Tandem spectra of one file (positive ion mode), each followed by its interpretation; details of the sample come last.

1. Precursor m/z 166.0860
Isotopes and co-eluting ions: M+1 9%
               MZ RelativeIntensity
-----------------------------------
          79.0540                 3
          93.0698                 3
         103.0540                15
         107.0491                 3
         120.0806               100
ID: [M+H]+, C9H11NO2, NC(Cc1ccccc1)C(=O)O, Phenylalanine [level 2]. Class: Organic acids and derivatives > Carboxylic acids and derivatives. Observed at 18.5 min. Collision energy 50.
Fragment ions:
- 79.0540: C6H7+ (C3H5NO2 lost)
- 93.0698: C7H9+ (C2H3NO2 lost)
- 103.0540: C8H7+ (CH5NO2 lost)
- 107.0491: C7H7O+ (C2H5NO lost)
- 120.0806: C8H10N+ (CH2O2 lost)

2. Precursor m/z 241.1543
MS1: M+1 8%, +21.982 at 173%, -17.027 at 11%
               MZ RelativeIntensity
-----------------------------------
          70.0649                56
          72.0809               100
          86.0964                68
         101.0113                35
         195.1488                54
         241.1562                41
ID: Ion formula C12H21N2O3+; adduct and structure open. Observed at 18.4 min. Collision energy 50.
Fragment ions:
- 70.0649: C4H8N+ (C8H13NO3 lost)
- 72.0809: C4H10N+ (C8H11NO3 lost)
- 86.0964: C5H12N+ (C7H9NO3 lost)
- 195.1488: C11H19N2O+ (CH2O2 lost)
- 241.1562: precursor

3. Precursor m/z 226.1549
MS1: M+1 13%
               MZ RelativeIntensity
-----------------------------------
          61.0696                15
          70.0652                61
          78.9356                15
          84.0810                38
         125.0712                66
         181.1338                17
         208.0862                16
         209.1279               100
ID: Likely formula C11H19N3O2 ([M+H]+, ion C11H20N3O2+). Class: Carboxylic acids and derivatives. Observed at 18.4 min. Collision energy 50.
Possible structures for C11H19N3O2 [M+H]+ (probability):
- NCCCCC1NC(=O)C2CCCN2C1=O: 0.30
- not listed: 0.70
Fragment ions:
- 70.0652: C4H8N+ (C7H12N2O2 lost)
- 84.0810: C5H10N+ (C6H10N2O2 lost)
- 125.0712: C6H9N2O+ (C5H11NO lost)
- 181.1338: C10H17N2O+ (CH3NO lost)
- 209.1279: C11H17N2O2+ (NH3 lost)

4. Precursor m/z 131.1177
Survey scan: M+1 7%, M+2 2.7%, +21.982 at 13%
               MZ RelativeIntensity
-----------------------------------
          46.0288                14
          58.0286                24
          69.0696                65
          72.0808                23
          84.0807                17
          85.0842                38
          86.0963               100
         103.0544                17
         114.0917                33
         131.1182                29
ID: Likely formula C6H14N2O ([M+H]+, ion C6H15N2O+). Class: Carboxylic acids and derivatives. Observed at 18.4 min. Collision energy 50.
Possible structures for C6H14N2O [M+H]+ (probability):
- N-(5-aminopentyl)formamide, NCCCCCNC=O: 0.45
- not listed: 0.55
Fragment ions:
- 46.0288: CH4NO+ (C5H11N lost)
- 58.0286: C2H4NO+ (C4H11N lost)
- 69.0696: C5H9+ (CH6N2O lost)
- 72.0808: C4H10N+ (C2H5NO lost)
- 84.0807: C5H10N+ (CH5NO lost)
- 86.0963: C5H12N+ (CH3NO lost)
- 114.0917: C6H12NO+ (NH3 lost)
- 131.1182: precursor

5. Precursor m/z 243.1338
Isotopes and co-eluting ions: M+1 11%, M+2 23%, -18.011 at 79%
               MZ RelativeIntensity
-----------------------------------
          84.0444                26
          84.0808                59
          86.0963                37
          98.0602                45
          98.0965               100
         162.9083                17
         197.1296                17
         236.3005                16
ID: Ion formula C11H19N2O4+; adduct and structure open. Observed at 18.4 min. Collision energy 50.
Fragment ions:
- 84.0444: C4H6NO+ (C7H13NO3 lost)
- 84.0808: C5H10N+ (C6H9NO4 lost)
- 86.0963: C5H12N+ (C6H7NO4 lost)
- 98.0602: C5H8NO+ (C6H11NO3 lost)
- 98.0965: C6H12N+ (C5H7NO4 lost)

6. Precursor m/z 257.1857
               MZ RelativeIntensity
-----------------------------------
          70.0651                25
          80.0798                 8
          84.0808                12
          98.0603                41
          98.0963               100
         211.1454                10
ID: Ion formula C13H25N2O3+; adduct and structure open. Observed at 18.4 min. Collision energy 50.
Fragment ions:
- 70.0651: C4H8N+ (C9H17NO3 lost)
- 84.0808: C5H10N+ (C8H15NO3 lost)
- 98.0603: C5H8NO+ (C8H17NO2 lost)
- 98.0963: C6H12N+ (C7H13NO3 lost)

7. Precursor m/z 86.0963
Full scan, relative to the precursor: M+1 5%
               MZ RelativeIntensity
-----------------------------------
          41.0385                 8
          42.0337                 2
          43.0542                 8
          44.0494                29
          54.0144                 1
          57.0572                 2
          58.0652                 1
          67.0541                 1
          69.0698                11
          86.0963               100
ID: Ion formula C5H12N+; adduct and structure open. Observed at 18.4 min. Collision energy 50.
Fragment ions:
- 41.0385: C3H5+ (C2H7N lost)
- 42.0337: C2H4N+ (C3H8 lost)
- 43.0542: C3H7+ (C2H5N lost)
- 44.0494: C2H6N+ (C3H6 lost)
- 69.0698: C5H9+ (NH3 lost)
- 86.0963: precursor

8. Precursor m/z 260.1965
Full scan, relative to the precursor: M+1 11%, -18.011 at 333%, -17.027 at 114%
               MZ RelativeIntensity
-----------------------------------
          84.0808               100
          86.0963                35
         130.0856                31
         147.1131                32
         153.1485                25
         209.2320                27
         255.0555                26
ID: Likely formula C12H25N3O3 ([M+H]+, ion C12H26N3O3+). Class: Carboxylic acids and derivatives. Observed at 18.4 min. Collision energy 50.
Fragment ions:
- 84.0808: C5H10N+ (C7H16N2O3 lost)
- 86.0963: C5H12N+ (C7H14N2O3 lost)
- 130.0856: C6H12NO2+ (C6H14N2O lost)
- 147.1131: C6H15N2O2+ (C6H11NO lost)

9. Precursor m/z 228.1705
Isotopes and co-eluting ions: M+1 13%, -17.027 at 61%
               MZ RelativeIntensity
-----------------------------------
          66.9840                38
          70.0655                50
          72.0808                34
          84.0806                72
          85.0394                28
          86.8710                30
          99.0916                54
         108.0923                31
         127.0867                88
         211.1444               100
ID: Likely formula C11H21N3O2 ([M+H]+, ion C11H22N3O2+). Observed at 18.4 min. Collision energy 50.
Fragment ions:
- 70.0655: C4H8N+ (C7H14N2O2 lost)
- 72.0808: C4H10N+ (C7H12N2O2 lost)
- 84.0806: C5H10N+ (C6H12N2O2 lost)
- 85.0394: C3H5N2O+ (C8H17NO lost)
- 99.0916: C5H11N2+ (C6H11NO2 lost)
- 127.0867: C6H11N2O+ (C5H11NO lost)
- 211.1444: C11H19N2O2+ (NH3 lost)

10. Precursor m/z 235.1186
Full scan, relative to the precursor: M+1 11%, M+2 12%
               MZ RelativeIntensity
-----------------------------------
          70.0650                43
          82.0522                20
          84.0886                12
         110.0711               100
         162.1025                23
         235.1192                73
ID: Ion formula C11H15N4O2+; adduct and structure open. Class: Carboxylic acids and derivatives. Observed at 18.4 min. Collision energy 50.
Fragment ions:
- 70.0650: C4H8N+ (C7H7N3O2 lost)
- 110.0711: C5H8N3+ (C6H7NO2 lost)
- 162.1025: C9H12N3+ (C2H3NO2 lost)
- 235.1192: precursor

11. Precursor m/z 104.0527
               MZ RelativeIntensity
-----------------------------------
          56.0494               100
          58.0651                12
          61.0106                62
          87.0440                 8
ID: Likely formula C4H9NS ([M+H]+, ion C4H10NS+). Observed at 18.4 min. Collision energy 50.
Possible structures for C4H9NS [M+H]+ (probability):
- CSCCC=N (in silico): 0.17
- 1-(methylsulfanylmethyl)aziridine, CSCN1CC1: 0.10
- N-(methylsulfanylmethyl)ethenamine, C=CNCSC: 0.05
- not listed: 0.68
Fragment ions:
- 56.0494: C3H6N+ (CH4S lost)
- 58.0651: C3H8N+ (CH2S lost)
- 61.0106: C2H5S+ (C2H5N lost)

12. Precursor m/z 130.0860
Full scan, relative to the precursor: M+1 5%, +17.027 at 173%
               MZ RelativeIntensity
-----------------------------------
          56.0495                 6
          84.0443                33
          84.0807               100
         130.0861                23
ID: Ion formula C6H12NO2+; adduct and structure open. Class: Carboxylic acids and derivatives. Observed at 18.4 min. Collision energy 50.
Fragment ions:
- 56.0495: C3H6N+ (C3H6O2 lost)
- 84.0443: C4H6NO+ (C2H6O lost)
- 84.0807: C5H10N+ (CH2O2 lost)
- 130.0861: precursor

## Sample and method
Instrument: Thermo Orbitrap Exploris 240
Run type: pooled QC
Sample metadata: material: Bacterial cells
Dataset: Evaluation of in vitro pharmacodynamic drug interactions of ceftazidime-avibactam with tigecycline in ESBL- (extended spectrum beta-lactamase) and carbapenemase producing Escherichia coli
